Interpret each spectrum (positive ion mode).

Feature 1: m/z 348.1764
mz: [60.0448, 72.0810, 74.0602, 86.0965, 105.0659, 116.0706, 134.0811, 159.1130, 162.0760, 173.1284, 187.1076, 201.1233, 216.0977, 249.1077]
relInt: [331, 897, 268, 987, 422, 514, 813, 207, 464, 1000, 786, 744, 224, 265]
annotation: ["C2H6NO+", "C4H10N+", "C3H8NO+", "C5H12N+", "C3H9N2O2+", "C5H10NO2+", "C5H12NO3+", "C7H15N2O2+", "C6H12NO4+", "C8H17N2O2+", "C8H15N2O3+", "C9H17N2O3+", "C8H14N3O4+", "C9H17N2O6+ (C5H9NO lost)"]
Call: Likely formula C14H25N3O7 ([M+H]+, ion C14H26N3O7+). (p = 0.97). It comes off at 0.6 min.

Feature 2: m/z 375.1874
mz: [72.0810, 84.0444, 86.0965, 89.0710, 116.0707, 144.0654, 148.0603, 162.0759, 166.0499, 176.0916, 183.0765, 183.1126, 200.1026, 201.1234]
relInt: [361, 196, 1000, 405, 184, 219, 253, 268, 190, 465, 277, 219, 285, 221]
annotation: ["C4H10N+", "C4H6NO+", "C5H12N+", "C3H9N2O+", "C5H10NO2+", "C6H10NO3+", "C5H10NO4+", "C6H12NO4+", "C8H8NO3+", "C7H14NO4+", "C8H11N2O3+", "C9H15N2O2+", "C8H14N3O3+", "C9H17N2O3+"]
Call: Likely formula C15H26N4O7 ([M+H]+, ion C15H27N4O7+). (p = 0.96). It comes off at 0.6 min.

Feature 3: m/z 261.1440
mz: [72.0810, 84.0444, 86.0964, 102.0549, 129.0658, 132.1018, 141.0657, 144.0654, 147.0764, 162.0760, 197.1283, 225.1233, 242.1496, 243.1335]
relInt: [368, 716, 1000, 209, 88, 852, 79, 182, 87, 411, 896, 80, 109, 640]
annotation: ["C4H10N+", "C4H6NO+", "C5H12N+", "C4H8NO2+", "C5H9N2O2+", "C6H14NO2+", "C6H9N2O2+", "C6H10NO3+", "C5H11N2O3+", "C6H12NO4+ (C5H9NO lost)", "C10H17N2O2+ (CH2O2 + H2O lost)", "C11H17N2O3+ (2 H2O lost)", null, "C11H19N2O4+ (H2O lost)"]
Call: Likely formula C11H20N2O5 ([M+H]+, ion C11H21N2O5+). (p = 0.96). It comes off at 0.6 min.
Candidates for C11H20N2O5 [M+H]+, with the chance of each: glutamylisoleucine, CCC(C)C(NC(=O)C(N)CCC(=O)O)C(=O)O (43%); Glu-Leu, CC(C)CC(NC(=O)C(N)CCC(=O)O)C(=O)O (3%); gamma-Glu-Ile, CCC(C)C(NC(=O)CCC(N)C(=O)O)C(=O)O (3%); not listed (51%)

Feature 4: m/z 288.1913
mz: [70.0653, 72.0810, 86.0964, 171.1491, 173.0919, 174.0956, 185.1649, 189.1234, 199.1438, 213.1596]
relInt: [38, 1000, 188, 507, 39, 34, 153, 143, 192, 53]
annotation: [null, "C4H10N+", "C5H12N+", "C9H19N2O+", null, null, "C10H21N2O+", "C8H17N2O3+ (C5H9NO lost)", "C10H19N2O2+ (C3H7NO2 lost)", "C11H21N2O2+ (C2H5NO2 lost)"]
Call: Likely formula C13H25N3O4 ([M+H]+, ion C13H26N3O4+). (p = 1.00). It comes off at 0.7 min.
Candidates for C13H25N3O4 [M+H]+, with the chance of each: Val-Val-Ala, CC(NC(=O)C(NC(=O)C(N)C(C)C)C(C)C)C(=O)O (27%); Val-Ala-Val, CC(NC(=O)C(N)C(C)C)C(=O)NC(C(=O)O)C(C)C (7%); not listed (66%)

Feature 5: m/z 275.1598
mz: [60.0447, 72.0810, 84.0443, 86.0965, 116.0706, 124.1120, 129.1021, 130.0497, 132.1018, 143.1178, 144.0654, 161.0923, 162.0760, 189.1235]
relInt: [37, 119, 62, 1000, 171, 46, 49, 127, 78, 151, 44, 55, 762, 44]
annotation: [null, "C4H10N+", "C4H6NO+", "C5H12N+", "C5H10NO2+", "C8H14N+", "C6H13N2O+", "C5H8NO3+", "C6H14NO2+", "C7H15N2O+", "C6H10NO3+", "C6H13N2O3+", "C6H12NO4+", "C8H17N2O3+ (C4H6O2 lost)"]
Call: Likely formula C12H22N2O5 ([M+H]+, ion C12H23N2O5+). (p = 0.97). It comes off at 0.8 min.

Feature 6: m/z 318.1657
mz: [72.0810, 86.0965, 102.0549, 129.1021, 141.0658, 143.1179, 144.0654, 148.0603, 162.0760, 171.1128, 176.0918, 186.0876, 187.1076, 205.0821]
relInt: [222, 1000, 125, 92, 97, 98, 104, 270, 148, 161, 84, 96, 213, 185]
annotation: ["C4H10N+", "C5H12N+", "C4H8NO2+", "C6H13N2O+", "C6H9N2O2+", "C7H15N2O+", "C6H10NO3+", "C5H10NO4+", "C6H12NO4+", "C8H15N2O2+", "C7H14NO4+", "C7H12N3O3+", "C8H15N2O3+", "C7H13N2O5+"]
Call: Likely formula C13H23N3O6 ([M+H]+, ion C13H24N3O6+). (p = 0.99). It comes off at 0.8 min.

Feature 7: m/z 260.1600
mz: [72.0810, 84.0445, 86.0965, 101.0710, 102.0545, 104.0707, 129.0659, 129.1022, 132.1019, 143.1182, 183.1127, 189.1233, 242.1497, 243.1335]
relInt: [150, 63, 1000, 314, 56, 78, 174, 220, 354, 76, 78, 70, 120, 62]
annotation: ["C4H10N+", "C4H6NO+", "C5H12N+", "C4H9N2O+", "C4H8NO2+", "C4H10NO2+", "C5H9N2O2+", "C6H13N2O+", "C6H14NO2+", "C7H15N2O+", "C9H15N2O2+ (C2H7NO2 lost)", "C8H17N2O3+ (C3H5NO lost)", "C11H20N3O3+ (H2O lost)", "C11H19N2O4+ (NH3 lost)"]
Call: Likely formula C11H21N3O4 ([M+H]+, ion C11H22N3O4+). (p = 0.96). It comes off at 0.8 min.

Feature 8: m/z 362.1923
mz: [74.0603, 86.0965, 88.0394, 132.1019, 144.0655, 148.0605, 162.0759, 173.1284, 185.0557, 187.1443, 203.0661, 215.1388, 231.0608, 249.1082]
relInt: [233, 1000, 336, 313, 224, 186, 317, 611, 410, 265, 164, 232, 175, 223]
annotation: ["C3H8NO+", "C5H12N+", "C3H6NO2+", "C6H14NO2+", "C6H10NO3+", "C5H10NO4+", "C6H12NO4+", "C8H17N2O2+", "C7H9N2O4+", "C9H19N2O2+", "C7H11N2O5+", "C10H19N2O3+", "C8H11N2O6+", "C9H17N2O6+"]
Call: Likely formula C15H27N3O7 ([M+H]+, ion C15H28N3O7+). (p = 0.97). It comes off at 0.8 min.

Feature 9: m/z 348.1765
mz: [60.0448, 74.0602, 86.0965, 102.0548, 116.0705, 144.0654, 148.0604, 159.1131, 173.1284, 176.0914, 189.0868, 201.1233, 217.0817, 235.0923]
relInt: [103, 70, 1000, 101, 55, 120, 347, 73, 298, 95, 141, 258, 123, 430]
annotation: ["C2H6NO+", "C3H8NO+", "C5H12N+", "C4H8NO2+", "C5H10NO2+", "C6H10NO3+", "C5H10NO4+", "C7H15N2O2+", "C8H17N2O2+", "C7H14NO4+", "C7H13N2O4+", "C9H17N2O3+", "C8H13N2O5+", "C8H15N2O6+"]
Call: Likely formula C14H25N3O7 ([M+H]+, ion C14H26N3O7+). (p = 1.00). It comes off at 0.8 min.
Candidates for C14H25N3O7 [M+H]+, with the chance of each: Ile-Ser-Glu, CCC(C)C(N)C(=O)NC(CO)C(=O)NC(CCC(=O)O)C(=O)O (10%); Leu-Ser-Glu, CC(C)CC(N)C(=O)NC(CO)C(=O)NC(CCC(=O)O)C(=O)O (6%); not listed (84%)

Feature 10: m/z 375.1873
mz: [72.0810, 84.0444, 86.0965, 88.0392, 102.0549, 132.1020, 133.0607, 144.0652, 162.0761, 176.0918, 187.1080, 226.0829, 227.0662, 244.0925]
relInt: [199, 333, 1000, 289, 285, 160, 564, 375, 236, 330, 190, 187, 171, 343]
annotation: ["C4H10N+", "C4H6NO+", "C5H12N+", "C3H6NO2+", "C4H8NO2+", "C6H14NO2+", "C4H9N2O3+", "C6H10NO3+", "C6H12NO4+", "C7H14NO4+", "C8H15N2O3+", "C9H12N3O4+", "C9H11N2O5+", "C9H14N3O5+"]
Call: Likely formula C15H26N4O7 ([M+H]+, ion C15H27N4O7+). (p = 0.94). It comes off at 0.8 min.

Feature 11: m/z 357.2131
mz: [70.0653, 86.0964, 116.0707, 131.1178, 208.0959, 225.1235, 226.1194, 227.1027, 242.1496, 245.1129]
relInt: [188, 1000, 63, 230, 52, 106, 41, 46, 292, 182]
annotation: ["C4H8N+", "C5H12N+", "C5H10NO2+", "C6H15N2O+", "C11H14NO3+", "C11H17N2O3+", "C10H16N3O3+", "C10H15N2O4+", "C11H20N3O3+", "C10H17N2O5+"]
Call: Likely formula C16H28N4O5 ([M+H]+, ion C16H29N4O5+). (p = 0.94). It comes off at 0.9 min.
Candidates for C16H28N4O5 [M+H]+, with the chance of each: Ile-Gln-Pro, CCC(C)C(N)C(=O)NC(CCC(N)=O)C(=O)N1CCCC1C(=O)O (29%); Leu-Gln-Pro, CC(C)CC(N)C(=O)NC(CCC(N)=O)C(=O)N1CCCC1C(=O)O (6%); not listed (65%)

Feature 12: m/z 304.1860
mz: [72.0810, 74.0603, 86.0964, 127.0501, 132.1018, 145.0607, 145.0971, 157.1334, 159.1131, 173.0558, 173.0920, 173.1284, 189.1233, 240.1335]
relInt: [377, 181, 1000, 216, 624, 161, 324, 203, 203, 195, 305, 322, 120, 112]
annotation: ["C4H10N+", "C3H8NO+", "C5H12N+", "C5H7N2O2+", "C6H14NO2+", "C5H9N2O3+", "C6H13N2O2+", "C8H17N2O+", "C7H15N2O2+", "C6H9N2O4+", "C7H13N2O3+", "C8H17N2O2+", "C8H17N2O3+", "C11H18N3O3+ (C2H8O2 lost)"]
Call: Likely formula C13H25N3O5 ([M+H]+, ion C13H26N3O5+). (p = 0.93). It comes off at 0.9 min.
Candidates for C13H25N3O5 [M+H]+, with the chance of each: Thr-Ala-Ile, CCC(C)C(NC(=O)C(C)NC(=O)C(N)C(C)O)C(=O)O (7%); Thr-Ala-Leu, CC(C)CC(NC(=O)C(C)NC(=O)C(N)C(C)O)C(=O)O (3%); not listed (90%)

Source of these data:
Source given for the study: environmental samples
MS platform: Q Exactive
Preparation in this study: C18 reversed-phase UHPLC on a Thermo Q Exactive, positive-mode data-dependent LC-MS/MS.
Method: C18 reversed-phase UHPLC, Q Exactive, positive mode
Dataset: EMP 500 Metabolomics
